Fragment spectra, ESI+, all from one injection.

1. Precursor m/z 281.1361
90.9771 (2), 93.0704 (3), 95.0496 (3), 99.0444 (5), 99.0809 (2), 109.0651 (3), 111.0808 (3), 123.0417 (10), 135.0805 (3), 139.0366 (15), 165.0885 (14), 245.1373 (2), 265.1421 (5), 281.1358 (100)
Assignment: Composition C13H22NaO5+; not identified further. This ion alone may not settle the call. Elutes at 2.7 min.
Peak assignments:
93.0704 C7H9+
95.0496 C6H7O+
99.0444 C5H7O2+
99.0809 C6H11O+
109.0651 C7H9O+
111.0808 C7H11O+
123.0417 C5H8NaO2+
135.0805 C9H11O+
139.0366 C5H8NaO3+
165.0885 C8H14NaO2+
281.1358 precursor

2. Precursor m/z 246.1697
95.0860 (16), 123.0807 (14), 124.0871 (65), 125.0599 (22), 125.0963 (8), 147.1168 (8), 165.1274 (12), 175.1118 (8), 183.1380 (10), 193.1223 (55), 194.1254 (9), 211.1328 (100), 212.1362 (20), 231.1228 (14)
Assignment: Likely formula C12H20O4 ([M+NH4]+, ion C12H24NO4+). Elutes at 2.7 min.
Peak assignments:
95.0860 C7H11+
123.0807 C8H11O+
125.0599 C7H9O2+
125.0963 C8H13O+
147.1168 C11H15+ (CH9NO4 lost)
165.1274 C11H17O+ (CH7NO3 lost)
175.1118 C12H15O+ (H9NO3 lost)
183.1380 C11H19O2+ (CH5NO2 lost)
193.1223 C12H17O2+ (2 H2O + NH3 lost)
211.1328 C12H19O3+ (H2O + NH3 lost)

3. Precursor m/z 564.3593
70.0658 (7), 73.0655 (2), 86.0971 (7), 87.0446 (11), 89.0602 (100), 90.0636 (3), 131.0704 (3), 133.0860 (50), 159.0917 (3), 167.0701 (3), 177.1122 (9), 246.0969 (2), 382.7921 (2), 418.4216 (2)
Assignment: Composition C24H54NO13+; not identified further. Class: Organooxygen compounds. Elutes at 2.7 min.
Peak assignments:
87.0446 C4H7O2+
89.0602 C4H9O2+
133.0860 C6H13O3+
177.1122 C8H17O4+

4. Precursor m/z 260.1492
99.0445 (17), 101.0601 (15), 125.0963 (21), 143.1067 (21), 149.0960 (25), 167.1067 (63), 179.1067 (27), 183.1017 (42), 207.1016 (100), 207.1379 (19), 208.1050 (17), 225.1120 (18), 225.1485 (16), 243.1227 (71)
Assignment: Composition C12H22NO5+; not identified further. Elutes at 2.8 min.
Peak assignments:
99.0445 C5H7O2+
101.0601 C5H9O2+
125.0963 C8H13O+
143.1067 C8H15O2+
149.0960 C10H13O+
167.1067 C10H15O2+ (C2H7NO3 lost)
179.1067 C11H15O2+ (CH7NO3 lost)
183.1017 C10H15O3+ (C2H7NO2 lost)
207.1016 C12H15O3+ (2 H2O + NH3 lost)
225.1120 C12H17O4+ (H2O + NH3 lost)
243.1227 C12H19O5+ (NH3 lost)

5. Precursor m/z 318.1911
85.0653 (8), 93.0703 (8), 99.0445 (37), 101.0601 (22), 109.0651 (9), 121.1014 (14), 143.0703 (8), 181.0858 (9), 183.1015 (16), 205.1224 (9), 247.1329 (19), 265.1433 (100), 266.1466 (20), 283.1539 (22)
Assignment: Likely formula C15H24O6 ([M+NH4]+, ion C15H28NO6+). Elutes at 2.8 min.
Peak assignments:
85.0653 C5H9O+
93.0703 C7H9+
99.0445 C5H7O2+
101.0601 C5H9O2+
109.0651 C7H9O+
121.1014 C9H13+
143.0703 C7H11O3+
183.1015 C10H15O3+
205.1224 C13H17O2+
247.1329 C15H19O3+ (H9NO3 lost)
265.1433 C15H21O4+ (2 H2O + NH3 lost)
283.1539 C15H23O5+ (H2O + NH3 lost)

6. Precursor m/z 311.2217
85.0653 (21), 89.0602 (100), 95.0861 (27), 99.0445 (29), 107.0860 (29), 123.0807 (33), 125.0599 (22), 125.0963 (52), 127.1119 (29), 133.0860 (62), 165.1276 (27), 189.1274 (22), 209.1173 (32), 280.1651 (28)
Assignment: Composition C18H31O4+; not identified further. Elutes at 2.8 min.
Peak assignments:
85.0653 C5H9O+
95.0861 C7H11+
99.0445 C5H7O2+
107.0860 C8H11+
123.0807 C8H11O+
125.0599 C7H9O2+
125.0963 C8H13O+
127.1119 C8H15O+
165.1276 C11H17O+
209.1173 C12H17O3+

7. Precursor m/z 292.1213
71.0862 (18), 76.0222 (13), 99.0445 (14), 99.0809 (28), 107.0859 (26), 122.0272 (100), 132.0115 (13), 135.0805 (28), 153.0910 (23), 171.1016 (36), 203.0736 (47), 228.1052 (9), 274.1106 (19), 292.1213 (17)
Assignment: Likely formula C12H21NO5S ([M+H]+, ion C12H22NO5S+). Class: Carboxylic acids and derivatives. Elutes at 2.8 min.
Peak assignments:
71.0862 C5H11+
76.0222 C2H6NS+
99.0445 C5H7O2+
99.0809 C6H11O+
107.0859 C8H11+
122.0272 C3H8NO2S+
132.0115 C4H6NO2S+
135.0805 C9H11O+
153.0910 C9H13O2+
171.1016 C9H15O3+
203.0736 C9H15O3S+ (C3H7NO2 lost)
228.1052 C11H18NO2S+ (CH2O2 + H2O lost)
274.1106 C12H20NO4S+ (H2O lost)
292.1213 precursor

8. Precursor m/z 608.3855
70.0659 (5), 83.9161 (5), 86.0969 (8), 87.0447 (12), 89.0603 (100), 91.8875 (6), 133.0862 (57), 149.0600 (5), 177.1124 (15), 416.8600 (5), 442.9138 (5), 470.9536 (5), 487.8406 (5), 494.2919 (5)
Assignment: Best structure, with high confidence: HO-PEG13-OH, OCCOCCOCCOCCOCCOCCOCCOCCOCCOCCOCCOCCOCCO (C26H54O14, [M+NH4]+). Class: Organooxygen compounds. Elutes at 2.8 min.
Ranked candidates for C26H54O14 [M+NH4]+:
HO-PEG13-OH, OCCOCCOCCOCCOCCOCCOCCOCCOCCOCCOCCOCCOCCO, p=94%
other, p=6%
Peak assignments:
87.0447 C4H7O2+
89.0603 C4H9O2+
133.0862 C6H13O3+
149.0600 C9H9O2+
177.1124 C8H17O4+

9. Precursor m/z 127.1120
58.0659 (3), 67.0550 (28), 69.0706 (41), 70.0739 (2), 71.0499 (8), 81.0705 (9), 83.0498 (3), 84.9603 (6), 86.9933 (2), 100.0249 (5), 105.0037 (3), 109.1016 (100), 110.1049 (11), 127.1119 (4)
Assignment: Composition C8H15O+; not identified further. Elutes at 2.8 min.
Ranked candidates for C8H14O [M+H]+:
sulcatone, CC(=O)CCC=C(C)C, p=17%
5-Octen-2-one, CCC=CCCC(C)=O, p=5%
5-Methyl-5-hepten-2-one, CC=C(C)CCC(C)=O, p=5%
other, p=73%
Peak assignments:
67.0550 C5H7+ (C3H8O lost)
69.0706 C5H9+ (C3H6O lost)
71.0499 C4H7O+ (C4H8 lost)
81.0705 C6H9+ (C2H6O lost)
109.1016 C8H13+ (H2O lost)
127.1119 precursor

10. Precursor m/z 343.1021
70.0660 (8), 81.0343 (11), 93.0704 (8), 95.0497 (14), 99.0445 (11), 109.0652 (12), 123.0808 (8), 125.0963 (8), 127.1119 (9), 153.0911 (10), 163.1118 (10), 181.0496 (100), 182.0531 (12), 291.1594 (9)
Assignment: Likely formula C15H18O9 ([M+H]+, ion C15H19O9+). Elutes at 2.8 min.
Peak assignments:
81.0343 C5H5O+
93.0704 C7H9+
95.0497 C6H7O+
99.0445 C5H7O2+
109.0652 C7H9O+
123.0808 C8H11O+
125.0963 C8H13O+
127.1119 C8H15O+
153.0911 C9H13O2+
163.1118 C11H15O+
181.0496 C9H9O4+

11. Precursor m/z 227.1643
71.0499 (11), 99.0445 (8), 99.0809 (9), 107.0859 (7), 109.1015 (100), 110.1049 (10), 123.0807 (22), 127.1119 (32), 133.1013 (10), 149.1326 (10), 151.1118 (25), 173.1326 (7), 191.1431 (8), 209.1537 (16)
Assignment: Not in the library, but it fragments like 6-[(2Z)-pent-2-en-1-yl]oxan-2-one (CCC=CCC1CCCC(=O)O1) offset by +58.0419 = +C3H6O. (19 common, 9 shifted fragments) That gives C13H22O3 ([M+H]+). Treat the relationship as a lead only. Elutes at 2.8 min.
Peak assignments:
71.0499 C4H7O+
99.0445 C5H7O2+
107.0859 C8H11+
109.1015 C8H13+
123.0807 C8H11O+
127.1119 C8H15O+
133.1013 C10H13+ (C3H10O3 lost)
151.1118 C10H15O+ (C3H8O2 lost)
191.1431 C13H19O+ (2 H2O lost)
209.1537 C13H21O2+ (H2O lost)

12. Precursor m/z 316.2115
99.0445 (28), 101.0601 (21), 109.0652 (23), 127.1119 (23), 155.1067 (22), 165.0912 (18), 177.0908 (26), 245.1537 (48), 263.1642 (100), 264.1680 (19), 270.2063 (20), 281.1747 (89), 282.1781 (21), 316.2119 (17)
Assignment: Likely formula C16H26O5 ([M+NH4]+, ion C16H30NO5+). Elutes at 2.9 min.
Peak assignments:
99.0445 C5H7O2+
101.0601 C5H9O2+
109.0652 C7H9O+
127.1119 C8H15O+
155.1067 C9H15O2+
165.0912 C10H13O2+
245.1537 C16H21O2+ (H9NO3 lost)
263.1642 C16H23O3+ (2 H2O + NH3 lost)
270.2063 C15H28NO3+ (CH2O2 lost)
281.1747 C16H25O4+ (H2O + NH3 lost)
316.2119 precursor

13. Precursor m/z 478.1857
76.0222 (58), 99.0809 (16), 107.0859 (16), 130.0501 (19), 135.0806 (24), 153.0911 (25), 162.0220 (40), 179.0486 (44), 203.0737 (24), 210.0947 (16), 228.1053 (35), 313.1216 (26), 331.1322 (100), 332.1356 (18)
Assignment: Likely formula C19H31N3O9S ([M+H]+, ion C19H32N3O9S+). Class: Carboxylic acids and derivatives. Elutes at 2.9 min.
Ranked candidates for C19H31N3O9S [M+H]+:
CCCCCC(=O)C(CC(=O)O)SCC(NC(=O)CCC(N)C(=O)O)C(=O)NCC(=O)O (in silico), p=5%
NC(CCC(=O)NC(CSC1CC(=O)OC1CCCCCO)C(=O)NCC(=O)O)C(=O)O (in silico), p=4%
CCCCCC(=O)CC(SCC(NC(=O)CCC(N)C(=O)O)C(=O)NCC(=O)O)C(=O)O (in silico), p=3%
other, p=88%
Peak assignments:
76.0222 C2H6NS+
99.0809 C6H11O+
107.0859 C8H11+
130.0501 C5H8NO3+
135.0806 C9H11O+
153.0911 C9H13O2+
162.0220 C5H8NO3S+
179.0486 C5H11N2O3S+
203.0737 C9H15O3S+
210.0947 C11H16NOS+
228.1053 C11H18NO2S+
313.1216 C14H21N2O4S+
331.1322 C14H23N2O5S+

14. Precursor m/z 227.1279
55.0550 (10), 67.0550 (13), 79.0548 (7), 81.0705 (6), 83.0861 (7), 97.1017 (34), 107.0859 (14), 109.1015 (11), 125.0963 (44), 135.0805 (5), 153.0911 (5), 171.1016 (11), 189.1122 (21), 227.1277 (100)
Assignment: Composition C12H19O4+; not identified further. Elutes at 2.9 min.
Peak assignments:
55.0550 C4H7+
67.0550 C5H7+
79.0548 C6H7+
81.0705 C6H9+
83.0861 C6H11+
97.1017 C7H13+
107.0859 C8H11+
109.1015 C8H13+
125.0963 C8H13O+
135.0805 C9H11O+ (C3H8O3 lost)
153.0911 C9H13O2+ (C3H6O2 lost)
171.1016 C9H15O3+ (C3H4O lost)
189.1122 C9H17O4+ (C3H2 lost)
227.1277 precursor

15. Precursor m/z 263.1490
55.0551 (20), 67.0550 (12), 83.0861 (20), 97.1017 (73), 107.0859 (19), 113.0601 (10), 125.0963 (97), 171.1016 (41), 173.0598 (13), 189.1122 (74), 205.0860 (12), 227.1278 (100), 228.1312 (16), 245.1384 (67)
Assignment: Level 3: C12H22O6 | [M+H]+ | MG 9:1;O2 or isomer. (monoacylglycerol). Elutes at 2.9 min.
Peak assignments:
55.0551 C4H7+
67.0550 C5H7+
83.0861 C6H11+
97.1017 C7H13+
107.0859 C8H11+
125.0963 C8H13O+
171.1016 C9H15O3+ (C3H8O3 lost)
189.1122 C9H17O4+ (C3H6O2 lost)
227.1278 C12H19O4+ (2 H2O lost)
245.1384 C12H21O5+ (H2O lost)

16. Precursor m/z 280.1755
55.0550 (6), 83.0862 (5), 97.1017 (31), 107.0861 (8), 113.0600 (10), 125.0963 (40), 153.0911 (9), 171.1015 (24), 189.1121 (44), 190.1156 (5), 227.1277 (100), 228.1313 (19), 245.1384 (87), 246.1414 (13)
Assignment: Likely formula C12H22O6 ([M+NH4]+, ion C12H26NO6+). Elutes at 3.0 min.
Peak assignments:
55.0550 C4H7+
83.0862 C6H11+
97.1017 C7H13+
107.0861 C8H11+
113.0600 C6H9O2+
125.0963 C8H13O+
153.0911 C9H13O2+
171.1015 C9H15O3+
189.1121 C9H17O4+ (C3H9NO2 lost)
227.1277 C12H19O4+ (2 H2O + NH3 lost)
245.1384 C12H21O5+ (H2O + NH3 lost)

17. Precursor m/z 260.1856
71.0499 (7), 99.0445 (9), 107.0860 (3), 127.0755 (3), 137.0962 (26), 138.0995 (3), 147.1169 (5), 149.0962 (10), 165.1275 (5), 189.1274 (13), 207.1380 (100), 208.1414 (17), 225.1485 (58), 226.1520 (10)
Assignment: Likely formula C13H22O4 ([M+NH4]+, ion C13H26NO4+). Elutes at 3.0 min.
Peak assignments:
71.0499 C4H7O+
99.0445 C5H7O2+
137.0962 C9H13O+
147.1169 C11H15+
149.0962 C10H13O+
165.1275 C11H17O+ (C2H9NO3 lost)
189.1274 C13H17O+ (H9NO3 lost)
207.1380 C13H19O2+ (2 H2O + NH3 lost)
225.1485 C13H21O3+ (H2O + NH3 lost)

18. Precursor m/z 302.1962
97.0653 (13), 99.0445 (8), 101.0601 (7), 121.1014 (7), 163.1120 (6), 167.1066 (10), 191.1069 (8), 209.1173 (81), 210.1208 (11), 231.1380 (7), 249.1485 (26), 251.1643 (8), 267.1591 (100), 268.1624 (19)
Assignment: Likely formula C15H24O5 ([M+NH4]+, ion C15H28NO5+). Elutes at 3.0 min.
Peak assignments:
97.0653 C6H9O+
99.0445 C5H7O2+
101.0601 C5H9O2+
121.1014 C9H13+
163.1120 C11H15O+
167.1066 C10H15O2+
191.1069 C12H15O2+
209.1173 C12H17O3+ (C3H11NO2 lost)
231.1380 C15H19O2+ (H9NO3 lost)
249.1485 C15H21O3+ (2 H2O + NH3 lost)
267.1591 C15H23O4+ (H2O + NH3 lost)

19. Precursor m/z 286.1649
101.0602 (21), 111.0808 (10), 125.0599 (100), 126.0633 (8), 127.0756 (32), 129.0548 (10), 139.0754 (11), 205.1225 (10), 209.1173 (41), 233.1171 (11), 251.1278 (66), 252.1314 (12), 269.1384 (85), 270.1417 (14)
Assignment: Composition C14H24NO5+; not identified further. Elutes at 3.0 min.
Peak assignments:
101.0602 C5H9O2+
111.0808 C7H11O+
125.0599 C7H9O2+
127.0756 C7H11O2+
129.0548 C6H9O3+
139.0754 C8H11O2+
205.1225 C13H17O2+ (CH7NO3 lost)
209.1173 C12H17O3+ (C2H7NO2 lost)
233.1171 C14H17O3+ (2 H2O + NH3 lost)
251.1278 C14H19O4+ (H2O + NH3 lost)
269.1384 C14H21O5+ (NH3 lost)

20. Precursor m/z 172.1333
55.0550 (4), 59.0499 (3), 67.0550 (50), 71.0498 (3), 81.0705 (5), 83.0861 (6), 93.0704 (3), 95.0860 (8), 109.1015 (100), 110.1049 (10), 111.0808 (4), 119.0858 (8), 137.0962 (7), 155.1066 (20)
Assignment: Likely formula C9H14O2 ([M+NH4]+, ion C9H18NO2+). Elutes at 3.0 min.
Peak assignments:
55.0550 C4H7+
67.0550 C5H7+
81.0705 C6H9+ (C3H9NO2 lost)
83.0861 C6H11+ (C3H7NO2 lost)
95.0860 C7H11+ (C2H7NO2 lost)
109.1015 C8H13+ (CH5NO2 lost)
111.0808 C7H11O+ (C2H7NO lost)
119.0858 C9H11+ (2 H2O + NH3 lost)
137.0962 C9H13O+ (H2O + NH3 lost)
155.1066 C9H15O2+ (NH3 lost)

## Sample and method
Species named by the depositors: Homo sapiens
Mass spectrometer: Q Exactive
Study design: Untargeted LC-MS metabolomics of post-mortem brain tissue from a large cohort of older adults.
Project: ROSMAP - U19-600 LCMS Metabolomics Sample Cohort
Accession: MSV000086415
